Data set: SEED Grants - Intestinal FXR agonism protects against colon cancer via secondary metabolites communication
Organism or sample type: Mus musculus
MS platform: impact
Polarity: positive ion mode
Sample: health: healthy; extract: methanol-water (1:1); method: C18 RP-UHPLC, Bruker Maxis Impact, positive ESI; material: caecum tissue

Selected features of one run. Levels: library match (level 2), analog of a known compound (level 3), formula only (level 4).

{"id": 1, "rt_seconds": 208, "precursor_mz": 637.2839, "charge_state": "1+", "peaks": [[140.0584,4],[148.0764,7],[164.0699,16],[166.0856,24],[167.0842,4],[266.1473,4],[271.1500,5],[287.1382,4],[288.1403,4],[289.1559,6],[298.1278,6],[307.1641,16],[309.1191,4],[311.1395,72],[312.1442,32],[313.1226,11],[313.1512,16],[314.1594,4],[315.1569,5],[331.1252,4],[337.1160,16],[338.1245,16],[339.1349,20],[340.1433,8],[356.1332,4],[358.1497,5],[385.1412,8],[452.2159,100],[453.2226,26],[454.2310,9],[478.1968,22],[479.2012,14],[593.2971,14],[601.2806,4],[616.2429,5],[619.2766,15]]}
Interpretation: Fragment formulas: 452.2159 C25H30N3O5+, 311.1395 C18H19N2O3+. Likely formula C33H40N4O9 ([M+H]+, ion C33H41N4O9+). (p = 0.92).
Possible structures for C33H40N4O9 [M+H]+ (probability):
  CC1=C(CCC(=O)O)C(=Cc2[nH]c(CC3NC(=O)C(C(O)CO)=C3C)c(C)c2CCC(=O)O)N=C1C=C1NC(=O)C(C)=C1CCO (in silico): 6%
  Cc1c(C=O)[nH]c(Cc2[nH]c3c(c2C)C(=O)C(C(=O)O)C3c2[nH]c(CC3NC(=O)C(CO)C3C)c(C)c2CCC(=O)O)c1CCO (in silico): 4%
  something else: 90%

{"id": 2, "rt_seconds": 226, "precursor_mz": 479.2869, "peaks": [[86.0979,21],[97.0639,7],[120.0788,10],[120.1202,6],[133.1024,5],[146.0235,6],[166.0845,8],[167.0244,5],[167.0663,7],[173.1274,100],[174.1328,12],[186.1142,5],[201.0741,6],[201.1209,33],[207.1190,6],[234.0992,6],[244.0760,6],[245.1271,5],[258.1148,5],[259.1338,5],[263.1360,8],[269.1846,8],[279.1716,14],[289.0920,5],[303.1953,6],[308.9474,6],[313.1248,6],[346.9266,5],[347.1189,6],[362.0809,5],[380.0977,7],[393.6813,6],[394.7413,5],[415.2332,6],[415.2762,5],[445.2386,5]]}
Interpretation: Not annotated.

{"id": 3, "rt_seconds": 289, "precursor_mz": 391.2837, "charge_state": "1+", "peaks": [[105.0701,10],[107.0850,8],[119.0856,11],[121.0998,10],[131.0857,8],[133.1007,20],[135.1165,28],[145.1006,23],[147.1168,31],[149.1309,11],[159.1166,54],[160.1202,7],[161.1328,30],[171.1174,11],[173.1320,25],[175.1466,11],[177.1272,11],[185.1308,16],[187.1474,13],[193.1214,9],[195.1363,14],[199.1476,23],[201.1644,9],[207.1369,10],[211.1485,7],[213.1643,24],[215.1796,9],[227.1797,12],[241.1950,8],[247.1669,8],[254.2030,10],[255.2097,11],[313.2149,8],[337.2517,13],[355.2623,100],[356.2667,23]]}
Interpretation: Likely formula C24H38O4 ([M+H]+, ion C24H39O4+). Class: Steroids and steroid derivatives. (p = 0.81).
Possible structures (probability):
  CC(CCC(=O)O)C1CCC2C3CC(=O)C4CC(O)CCC4(C)C3CCC12C as [M+H]+: 16%
  3beta,7beta-Dihydroxychol-5-en-24-oic Acid, CC(CCC(=O)O)C1CCC2C3C(O)C=C4CC(O)CCC4(C)C3CCC12C as [M+H]+: 6%
  Muricholic acid, CC(CCC(=O)O)C1CCC2C3C(O)C(O)C4CC(O)CCC4(C)C3CCC12C as [M+H-H2O]+: 4%
  12alpha-hydroxy-3-oxo-5beta-cholan-24-oate, CC(CCC(=O)O)C1CCC2C3CCC4CC(=O)CCC4(C)C3CC(O)C12C as [M+H]+: 4%
  something else: 70%

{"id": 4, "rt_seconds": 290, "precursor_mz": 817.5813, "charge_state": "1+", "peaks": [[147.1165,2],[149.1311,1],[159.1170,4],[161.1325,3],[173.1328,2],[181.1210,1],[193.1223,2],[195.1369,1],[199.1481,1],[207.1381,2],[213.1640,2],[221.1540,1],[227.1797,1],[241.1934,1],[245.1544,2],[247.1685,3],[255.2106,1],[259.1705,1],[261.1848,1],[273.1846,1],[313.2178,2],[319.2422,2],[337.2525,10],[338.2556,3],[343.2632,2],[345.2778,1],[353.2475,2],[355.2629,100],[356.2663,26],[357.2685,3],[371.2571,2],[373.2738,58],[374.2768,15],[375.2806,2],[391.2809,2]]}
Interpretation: Ion formula C48H81O10+; adduct and structure open. Class: Steroids and steroid derivatives. (p = 1.00).
Possible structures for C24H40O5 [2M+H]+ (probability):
  cholic acid, CC(CCC(=O)O)C1CCC2C3C(O)CC4CC(O)CCC4(C)C3CC(O)C12C: 30%
  something else: 70%

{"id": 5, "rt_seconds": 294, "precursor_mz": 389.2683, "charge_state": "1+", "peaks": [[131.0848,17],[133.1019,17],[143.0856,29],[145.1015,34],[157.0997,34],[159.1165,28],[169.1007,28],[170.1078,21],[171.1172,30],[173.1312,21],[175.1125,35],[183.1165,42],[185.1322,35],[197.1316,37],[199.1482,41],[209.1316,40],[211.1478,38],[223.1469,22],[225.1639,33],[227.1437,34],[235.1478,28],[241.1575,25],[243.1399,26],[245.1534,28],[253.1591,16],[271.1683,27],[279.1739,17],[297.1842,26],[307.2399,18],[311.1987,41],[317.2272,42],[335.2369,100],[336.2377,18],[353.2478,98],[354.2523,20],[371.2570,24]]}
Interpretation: Ion formula C24H37O4+; adduct and structure open. Class: Steroids and steroid derivatives. May be an in-source fragment. (p = 1.00)

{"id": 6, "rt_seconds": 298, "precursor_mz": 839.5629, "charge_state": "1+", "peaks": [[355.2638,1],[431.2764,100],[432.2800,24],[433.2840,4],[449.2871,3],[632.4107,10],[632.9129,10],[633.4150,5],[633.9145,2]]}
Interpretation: Ion formula C48H80NaO10+; adduct and structure open. Class: Steroids and steroid derivatives. (p = 1.00)

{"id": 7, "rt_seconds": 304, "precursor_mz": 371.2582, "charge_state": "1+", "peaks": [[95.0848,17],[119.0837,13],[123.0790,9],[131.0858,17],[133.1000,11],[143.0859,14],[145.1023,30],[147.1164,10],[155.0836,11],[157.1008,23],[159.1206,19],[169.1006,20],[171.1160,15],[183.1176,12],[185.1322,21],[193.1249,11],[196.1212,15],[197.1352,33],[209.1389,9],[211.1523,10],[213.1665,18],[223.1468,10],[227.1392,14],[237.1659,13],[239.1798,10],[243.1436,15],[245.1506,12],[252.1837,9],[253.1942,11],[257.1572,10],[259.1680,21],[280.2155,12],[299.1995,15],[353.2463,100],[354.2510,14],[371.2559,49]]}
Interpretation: Fragment formulas: 353.2463 C24H33O2+, 185.1322 C14H17+, 157.1008 C12H13+. Ion formula C24H35O3+; adduct and structure open. (p = 0.99)

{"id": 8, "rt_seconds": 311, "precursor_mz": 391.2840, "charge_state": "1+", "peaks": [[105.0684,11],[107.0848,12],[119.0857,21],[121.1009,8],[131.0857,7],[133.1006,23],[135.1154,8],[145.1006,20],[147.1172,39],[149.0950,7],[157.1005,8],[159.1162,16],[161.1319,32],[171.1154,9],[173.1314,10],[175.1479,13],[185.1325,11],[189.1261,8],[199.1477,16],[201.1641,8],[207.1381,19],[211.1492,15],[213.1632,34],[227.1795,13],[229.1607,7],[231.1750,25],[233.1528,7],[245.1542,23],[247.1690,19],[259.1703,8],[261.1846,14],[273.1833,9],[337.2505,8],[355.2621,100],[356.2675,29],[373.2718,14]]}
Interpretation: Fragments: 355.2621 C24H35O2+, 147.1172 C11H15+. cholic acid, C24H40O5, [M+H-H2O]+, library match (level 2). SMILES CC(CCC(=O)O)C1CCC2C3C(O)CC4CC(O)CCC4(C)C3CC(O)C12C The isomer 1,3,12-Trihydroxycholan-24-oic acid (CC(CCC(=O)O)C1CCC2C3CCC4CC(O)CC(O)C4(C)C3CC(O)C12C) fits about as well. (Steroids and steroid derivatives)

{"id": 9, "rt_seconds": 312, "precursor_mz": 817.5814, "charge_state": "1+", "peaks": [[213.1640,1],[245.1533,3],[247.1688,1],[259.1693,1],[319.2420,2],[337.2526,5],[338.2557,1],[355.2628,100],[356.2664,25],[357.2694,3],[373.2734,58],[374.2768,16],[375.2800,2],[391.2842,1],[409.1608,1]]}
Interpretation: Fragments: 373.2734 C24H37O3+, 355.2628 C24H35O2+, 337.2526 C24H33O+. Ion formula C48H81O10+; adduct and structure open. Class: Steroids and steroid derivatives. (p = 1.00)

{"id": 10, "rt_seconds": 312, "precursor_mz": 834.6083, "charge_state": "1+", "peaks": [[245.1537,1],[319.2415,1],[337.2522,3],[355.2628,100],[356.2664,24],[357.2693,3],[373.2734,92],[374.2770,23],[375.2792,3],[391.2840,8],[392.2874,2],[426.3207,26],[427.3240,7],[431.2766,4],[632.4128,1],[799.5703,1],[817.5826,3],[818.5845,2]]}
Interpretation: Ion formula C48H84NO10+; adduct and structure open. Class: Steroids and steroid derivatives. (p = 0.97)

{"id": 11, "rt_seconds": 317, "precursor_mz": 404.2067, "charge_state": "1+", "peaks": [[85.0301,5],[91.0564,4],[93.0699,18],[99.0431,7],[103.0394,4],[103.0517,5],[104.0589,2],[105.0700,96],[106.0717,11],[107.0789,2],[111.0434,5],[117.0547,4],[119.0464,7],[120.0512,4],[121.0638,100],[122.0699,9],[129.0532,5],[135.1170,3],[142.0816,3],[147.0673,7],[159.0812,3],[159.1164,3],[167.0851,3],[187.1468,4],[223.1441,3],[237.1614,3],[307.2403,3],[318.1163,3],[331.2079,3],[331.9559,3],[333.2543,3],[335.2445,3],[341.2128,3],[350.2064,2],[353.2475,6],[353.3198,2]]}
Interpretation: Likely formula C22H26O6 ([M+NH4]+, ion C22H30NO6+). (p = 0.96).
Possible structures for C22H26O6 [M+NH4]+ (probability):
  Cc1ccc(C2OC3COC(c4ccc(C)cc4)OC3C(C(O)CO)O2)cc1: 46%
  Cc1ccc(C2OCC(C(O)C(O)C3COC(c4ccc(C)cc4)O3)O2)cc1: 8%
  Cc1ccccc1C1OC2COC(c3ccccc3C)OC2C(C(O)CO)O1: 5%
  Cc1ccc(C2OCC(C3OC(c4ccc(C)cc4)OC3C(O)CO)O2)cc1: 5%
  something else: 36%

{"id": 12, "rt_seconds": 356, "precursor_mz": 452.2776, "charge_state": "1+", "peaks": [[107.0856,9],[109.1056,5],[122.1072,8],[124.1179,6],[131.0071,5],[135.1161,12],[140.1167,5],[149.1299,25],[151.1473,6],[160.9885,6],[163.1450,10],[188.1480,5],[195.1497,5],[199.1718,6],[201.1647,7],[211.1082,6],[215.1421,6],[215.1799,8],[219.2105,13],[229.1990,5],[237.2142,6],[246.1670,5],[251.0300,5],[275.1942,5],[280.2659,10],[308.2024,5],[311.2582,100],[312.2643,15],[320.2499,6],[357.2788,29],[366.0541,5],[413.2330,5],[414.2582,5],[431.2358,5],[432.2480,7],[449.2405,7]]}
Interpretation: Lipid: LPE 16:1 (C21H42NO7P, [M+H]+).

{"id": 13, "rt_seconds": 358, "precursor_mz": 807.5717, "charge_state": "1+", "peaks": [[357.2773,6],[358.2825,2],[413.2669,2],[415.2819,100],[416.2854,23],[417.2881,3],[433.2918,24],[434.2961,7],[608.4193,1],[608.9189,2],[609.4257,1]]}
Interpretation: Ion formula C48H80NaO8+; adduct and structure open. Class: Steroids and steroid derivatives. (p = 1.00)

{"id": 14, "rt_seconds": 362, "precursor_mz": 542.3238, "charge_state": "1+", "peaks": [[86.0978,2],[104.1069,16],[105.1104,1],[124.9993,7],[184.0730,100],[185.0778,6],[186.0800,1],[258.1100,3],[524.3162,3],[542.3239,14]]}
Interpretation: lysophosphatidylcholine; LPC 20:5; C28H48NO7P; [M+H]+.

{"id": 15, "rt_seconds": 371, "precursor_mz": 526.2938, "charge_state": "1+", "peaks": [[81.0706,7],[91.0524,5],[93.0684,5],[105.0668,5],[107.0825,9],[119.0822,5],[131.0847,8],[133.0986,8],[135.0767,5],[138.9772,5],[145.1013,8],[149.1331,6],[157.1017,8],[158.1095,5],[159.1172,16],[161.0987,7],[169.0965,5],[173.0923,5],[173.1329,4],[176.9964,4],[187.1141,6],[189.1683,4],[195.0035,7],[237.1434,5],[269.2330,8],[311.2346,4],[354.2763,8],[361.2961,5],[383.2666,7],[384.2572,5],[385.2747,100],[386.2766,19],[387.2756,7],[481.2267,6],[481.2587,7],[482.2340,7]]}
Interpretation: [M+H]+ of LPE 22:6, C27H44NO7P (rule-based lipid annotation).

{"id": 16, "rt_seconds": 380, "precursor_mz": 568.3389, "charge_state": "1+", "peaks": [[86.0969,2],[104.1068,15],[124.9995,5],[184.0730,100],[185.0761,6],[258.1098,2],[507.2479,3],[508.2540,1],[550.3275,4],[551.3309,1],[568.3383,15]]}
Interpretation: Fragments are those of a lysophosphatidylcholine. Mass fits LPC 22:6, C30H50NO7P, as [M+H]+.

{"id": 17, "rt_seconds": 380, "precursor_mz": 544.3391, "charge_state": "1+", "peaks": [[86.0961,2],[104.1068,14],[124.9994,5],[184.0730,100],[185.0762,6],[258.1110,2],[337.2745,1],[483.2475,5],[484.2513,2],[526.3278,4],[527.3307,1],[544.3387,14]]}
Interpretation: Fragment formulas: 184.0730 C5H15NO4P+, 124.9994 C2H6O4P+, 104.1068 C5H14NO+. LPC 20:4, C28H50NO7P, [M+H]+; lysophosphatidylcholine by its class-specific fragments.

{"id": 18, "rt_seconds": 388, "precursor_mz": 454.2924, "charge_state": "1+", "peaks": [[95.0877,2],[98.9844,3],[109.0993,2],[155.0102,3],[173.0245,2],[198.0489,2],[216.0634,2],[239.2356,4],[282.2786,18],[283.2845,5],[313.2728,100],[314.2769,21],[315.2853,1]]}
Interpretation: Fragments: 313.2728 C19H37O3+, 282.2786 C18H36NO+, 239.2356 C16H31O+. [M+H]+ of LPE 16:0, C21H44NO7P (rule-based lipid annotation).
